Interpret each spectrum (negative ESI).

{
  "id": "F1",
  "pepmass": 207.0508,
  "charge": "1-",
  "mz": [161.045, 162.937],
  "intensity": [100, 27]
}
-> Composition C7H11O7-; not identified further. It comes off at 513 s. Collision energy 35.
Peak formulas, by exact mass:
  161.045: C6H9O5- loss of CH2O2

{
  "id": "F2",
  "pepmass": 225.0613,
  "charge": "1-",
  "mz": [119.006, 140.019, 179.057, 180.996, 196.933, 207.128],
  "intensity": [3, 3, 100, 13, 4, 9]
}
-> Composition C7H13O8-; not identified further. It comes off at 1360 s. Collision energy 35.
Peak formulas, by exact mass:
  179.057: C6H11O6- loss of CH2O2

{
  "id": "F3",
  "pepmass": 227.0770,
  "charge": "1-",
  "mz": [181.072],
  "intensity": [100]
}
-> Composition C7H15O8-; not identified further. It comes off at 1475 s. Collision energy 35.
Peak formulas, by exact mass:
  181.072: C6H13O6- loss of CH2O2

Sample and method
Listed for the study as a whole: Petroselinum crispum, blank sample
Mass spectrometer: LTQ-FT (Thermo Fisher Scientific)
Sample: treatment: cultivation shelf grown, 15N labeled; tissue: root; cultivar: Paramount
Title: LC-MS analysis of parsley
Accession: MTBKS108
